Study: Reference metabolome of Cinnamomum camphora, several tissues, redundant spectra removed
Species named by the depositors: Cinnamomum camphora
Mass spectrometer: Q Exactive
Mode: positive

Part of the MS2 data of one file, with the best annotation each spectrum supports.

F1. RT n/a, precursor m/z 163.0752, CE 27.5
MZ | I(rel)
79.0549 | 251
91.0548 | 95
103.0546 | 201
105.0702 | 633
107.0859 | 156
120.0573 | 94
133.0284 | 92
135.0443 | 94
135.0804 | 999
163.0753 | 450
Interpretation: Composition C10H11O2+; not identified further. Confidence 1.00.
Peak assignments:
m/z 79.0549 C6H7+ (C4H4O2 lost)
m/z 91.0548 C7H7+ (C3H4O2 lost)
m/z 103.0546 C8H7+ (C2H4O2 lost)
m/z 105.0702 C8H9+ (C2H2O2 lost)
m/z 107.0859 C8H11+ (C2O2 lost)
m/z 133.0284 C8H5O2+ (C2H6 lost)
m/z 135.0443 C8H7O2+ (C2H4 lost)
m/z 135.0804 C9H11O+ (CO lost)
m/z 163.0753 C10H11O2+ (precursor)

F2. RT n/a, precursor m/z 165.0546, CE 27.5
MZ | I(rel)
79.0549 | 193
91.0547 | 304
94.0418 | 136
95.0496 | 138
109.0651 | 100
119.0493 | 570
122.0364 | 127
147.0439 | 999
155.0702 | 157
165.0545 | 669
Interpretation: Composition C9H9O3+; not identified further. Confidence 1.00.
Peak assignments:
m/z 79.0549 C6H7+ (C3H2O3 lost)
m/z 91.0547 C7H7+ (C2H2O3 lost)
m/z 94.0418 C6H6O+•
m/z 95.0496 C6H7O+ (C3H2O2 lost)
m/z 109.0651 C7H9O+ (C2O2 lost)
m/z 119.0493 C8H7O+ (CH2O2 lost)
m/z 122.0364 C7H6O2+•
m/z 147.0439 C9H7O2+ (H2O lost)
m/z 165.0545 C9H9O3+ (precursor)

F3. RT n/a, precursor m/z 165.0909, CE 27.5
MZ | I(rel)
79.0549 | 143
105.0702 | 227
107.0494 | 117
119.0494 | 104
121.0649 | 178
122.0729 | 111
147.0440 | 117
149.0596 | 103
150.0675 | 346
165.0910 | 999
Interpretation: Composition C10H13O2+; not identified further. Confidence 1.00.
Peak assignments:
m/z 79.0549 C6H7+ (C4H6O2 lost)
m/z 105.0702 C8H9+ (C2H4O2 lost)
m/z 107.0494 C7H7O+ (C3H6O lost)
m/z 119.0494 C8H7O+ (C2H6O lost)
m/z 121.0649 C8H9O+ (C2H4O lost)
m/z 122.0729 C8H10O+•
m/z 149.0596 C9H9O2+ (CH4 lost)
m/z 150.0675 C9H10O2+•
m/z 165.0910 C10H13O2+ (precursor)
Ranked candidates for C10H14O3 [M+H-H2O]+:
(4,5-dimethoxy-2-methylphenyl)methanol, COc1cc(C)c(CO)cc1OC (32%)
other (68%)

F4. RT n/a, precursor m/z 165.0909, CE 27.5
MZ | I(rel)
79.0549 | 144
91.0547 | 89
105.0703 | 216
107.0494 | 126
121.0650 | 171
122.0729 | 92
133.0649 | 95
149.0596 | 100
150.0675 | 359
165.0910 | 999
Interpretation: Composition C10H13O2+; not identified further. Confidence 1.00.
Peak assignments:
m/z 79.0549 C6H7+ (C4H6O2 lost)
m/z 91.0547 C7H7+ (C3H6O2 lost)
m/z 105.0703 C8H9+ (C2H4O2 lost)
m/z 107.0494 C7H7O+ (C3H6O lost)
m/z 121.0650 C8H9O+ (C2H4O lost)
m/z 122.0729 C8H10O+•
m/z 133.0649 C9H9O+ (CH4O lost)
m/z 149.0596 C9H9O2+ (CH4 lost)
m/z 150.0675 C9H10O2+•
m/z 165.0910 C10H13O2+ (precursor)

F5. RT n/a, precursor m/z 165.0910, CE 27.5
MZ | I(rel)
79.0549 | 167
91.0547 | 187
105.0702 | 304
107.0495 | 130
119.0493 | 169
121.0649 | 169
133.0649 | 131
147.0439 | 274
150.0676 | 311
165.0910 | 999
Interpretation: Composition C10H13O2+; not identified further. Confidence 1.00.
Peak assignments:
m/z 79.0549 C6H7+ (C4H6O2 lost)
m/z 91.0547 C7H7+ (C3H6O2 lost)
m/z 105.0702 C8H9+ (C2H4O2 lost)
m/z 107.0495 C7H7O+ (C3H6O lost)
m/z 119.0493 C8H7O+ (C2H6O lost)
m/z 121.0649 C8H9O+ (C2H4O lost)
m/z 133.0649 C9H9O+ (CH4O lost)
m/z 150.0676 C9H10O2+•
m/z 165.0910 C10H13O2+ (precursor)
Ranked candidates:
Isoeugenol, CC=Cc1ccc(O)c(OC)c1 as [M+H]+ (13%)
2-methoxy-5-[(E)-prop-1-enyl]phenol, CC=Cc1ccc(OC)c(O)c1 as [M+H]+ (4%)
4-(1-hydroxypropyl)-2-methoxyphenol, CCC(O)c1ccc(O)c(OC)c1 as [M+H-H2O]+ (3%)
other (80%)

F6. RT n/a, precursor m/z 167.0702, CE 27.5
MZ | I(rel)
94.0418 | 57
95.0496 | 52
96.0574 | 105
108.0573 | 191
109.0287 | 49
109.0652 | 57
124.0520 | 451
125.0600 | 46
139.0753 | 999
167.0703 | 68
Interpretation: [M+H]+, C9H10O3, COc1ccc(C=O)cc1OC, 3,4-Dimethoxybenzaldehyde [level 2]. Class: Benzenoids / Benzene and substituted derivatives.
Peak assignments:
m/z 95.0496 C6H7O+ (C3H4O2 lost)
m/z 108.0573 C7H8O+•
m/z 109.0287 C6H5O2+ (C3H6O lost)
m/z 109.0652 C7H9O+ (C2H2O2 lost)
m/z 124.0520 C7H8O2+•
m/z 139.0753 C8H11O2+ (CO lost)
m/z 167.0703 C9H11O3+ (precursor)

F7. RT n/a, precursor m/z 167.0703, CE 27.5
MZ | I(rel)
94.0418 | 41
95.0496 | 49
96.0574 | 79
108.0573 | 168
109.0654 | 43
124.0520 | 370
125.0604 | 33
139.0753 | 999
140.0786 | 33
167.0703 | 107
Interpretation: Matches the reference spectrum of 3,4-Dimethoxybenzaldehyde. Formula C9H10O3, ion [M+H]+, structure COc1ccc(C=O)cc1OC. Compound class: Benzenoids / Benzene and substituted derivatives.
Peak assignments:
m/z 108.0573 C7H8O+•
m/z 109.0654 C7H9O+ (C2H2O2 lost)
m/z 124.0520 C7H8O2+•
m/z 125.0604 C7H9O2+ (C2H2O lost)
m/z 139.0753 C8H11O2+ (CO lost)
m/z 167.0703 C9H11O3+ (precursor)

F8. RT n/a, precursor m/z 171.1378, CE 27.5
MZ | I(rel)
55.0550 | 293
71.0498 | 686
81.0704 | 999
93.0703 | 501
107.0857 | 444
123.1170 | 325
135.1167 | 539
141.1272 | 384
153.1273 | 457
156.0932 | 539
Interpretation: C10H19O2+; most likely C10H18O2 as [M+H]+. No structure assigned. Confidence 0.98.
Peak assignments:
m/z 55.0550 C4H7+ (C6H12O2 lost)
m/z 71.0498 C4H7O+ (C6H12O lost)
m/z 81.0704 C6H9+ (C4H10O2 lost)
m/z 93.0703 C7H9+ (C3H10O2 lost)
m/z 107.0857 C8H11+ (C2H8O2 lost)
m/z 123.1170 C9H15+ (CH4O2 lost)
m/z 135.1167 C10H15+ (2 H2O lost)
m/z 141.1272 C9H17O+ (CH2O lost)
m/z 153.1273 C10H17O+ (H2O lost)

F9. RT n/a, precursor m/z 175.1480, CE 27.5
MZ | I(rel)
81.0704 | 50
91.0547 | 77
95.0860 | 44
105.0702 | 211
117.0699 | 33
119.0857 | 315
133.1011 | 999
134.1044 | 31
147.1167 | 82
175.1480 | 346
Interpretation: Composition C13H19+; not identified further. Confidence 1.00.
Peak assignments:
m/z 81.0704 C6H9+ (C7H10 lost)
m/z 91.0547 C7H7+ (C6H12 lost)
m/z 95.0860 C7H11+ (C6H8 lost)
m/z 105.0702 C8H9+ (C5H10 lost)
m/z 119.0857 C9H11+ (C4H8 lost)
m/z 133.1011 C10H13+ (C3H6 lost)
m/z 147.1167 C11H15+ (C2H4 lost)
m/z 175.1480 C13H19+ (precursor)
Ranked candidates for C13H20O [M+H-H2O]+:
2,5,5-trimethyl-1,3,6,7-tetrahydronaphthalen-2-ol, CC1(O)CC=C2C(=CCCC2(C)C)C1 (12%)
CC1=CC2=CC(O)CC(C)(C)C2CC1 (in silico) (3%)
other (85%)

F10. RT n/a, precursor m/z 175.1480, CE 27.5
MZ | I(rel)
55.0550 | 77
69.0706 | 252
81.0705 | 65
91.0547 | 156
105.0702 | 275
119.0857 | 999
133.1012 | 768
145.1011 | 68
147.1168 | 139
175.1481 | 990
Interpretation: Composition C13H19+; not identified further. Confidence 1.00.
Peak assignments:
m/z 55.0550 C4H7+ (C9H12 lost)
m/z 69.0706 C5H9+ (C8H10 lost)
m/z 81.0705 C6H9+ (C7H10 lost)
m/z 91.0547 C7H7+ (C6H12 lost)
m/z 105.0702 C8H9+ (C5H10 lost)
m/z 119.0857 C9H11+ (C4H8 lost)
m/z 133.1012 C10H13+ (C3H6 lost)
m/z 145.1011 C11H13+ (C2H6 lost)
m/z 147.1168 C11H15+ (C2H4 lost)
m/z 175.1481 C13H19+ (precursor)
Ranked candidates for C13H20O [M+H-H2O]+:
2,5,5-trimethyl-1,3,6,7-tetrahydronaphthalen-2-ol, CC1(O)CC=C2C(=CCCC2(C)C)C1 (12%)
CC1=CC2=CC(O)CC(C)(C)C2CC1 (in silico) (3%)
other (85%)

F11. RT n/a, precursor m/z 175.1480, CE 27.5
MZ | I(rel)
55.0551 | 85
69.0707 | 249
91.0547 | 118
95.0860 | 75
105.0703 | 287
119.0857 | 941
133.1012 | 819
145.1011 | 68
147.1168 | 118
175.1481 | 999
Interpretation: Composition C13H19+; not identified further. Confidence 1.00.
Peak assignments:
m/z 55.0551 C4H7+ (C9H12 lost)
m/z 69.0707 C5H9+ (C8H10 lost)
m/z 91.0547 C7H7+ (C6H12 lost)
m/z 95.0860 C7H11+ (C6H8 lost)
m/z 105.0703 C8H9+ (C5H10 lost)
m/z 119.0857 C9H11+ (C4H8 lost)
m/z 133.1012 C10H13+ (C3H6 lost)
m/z 145.1011 C11H13+ (C2H6 lost)
m/z 147.1168 C11H15+ (C2H4 lost)
m/z 175.1481 C13H19+ (precursor)
Ranked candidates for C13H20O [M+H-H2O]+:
2,5,5-trimethyl-1,3,6,7-tetrahydronaphthalen-2-ol, CC1(O)CC=C2C(=CCCC2(C)C)C1 (12%)
CC1=CC2=CC(O)CC(C)(C)C2CC1 (in silico) (3%)
other (85%)

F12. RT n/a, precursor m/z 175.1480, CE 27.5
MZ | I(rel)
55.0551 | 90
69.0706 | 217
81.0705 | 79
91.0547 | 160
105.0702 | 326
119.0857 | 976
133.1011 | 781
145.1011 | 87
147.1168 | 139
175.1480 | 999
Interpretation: Composition C13H19+; not identified further. Confidence 1.00.
Peak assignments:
m/z 55.0551 C4H7+ (C9H12 lost)
m/z 69.0706 C5H9+ (C8H10 lost)
m/z 81.0705 C6H9+ (C7H10 lost)
m/z 91.0547 C7H7+ (C6H12 lost)
m/z 105.0702 C8H9+ (C5H10 lost)
m/z 119.0857 C9H11+ (C4H8 lost)
m/z 133.1011 C10H13+ (C3H6 lost)
m/z 145.1011 C11H13+ (C2H6 lost)
m/z 147.1168 C11H15+ (C2H4 lost)
m/z 175.1480 C13H19+ (precursor)
Ranked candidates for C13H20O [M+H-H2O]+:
2,5,5-trimethyl-1,3,6,7-tetrahydronaphthalen-2-ol, CC1(O)CC=C2C(=CCCC2(C)C)C1 (12%)
CC1=CC2=CC(O)CC(C)(C)C2CC1 (in silico) (3%)
other (85%)
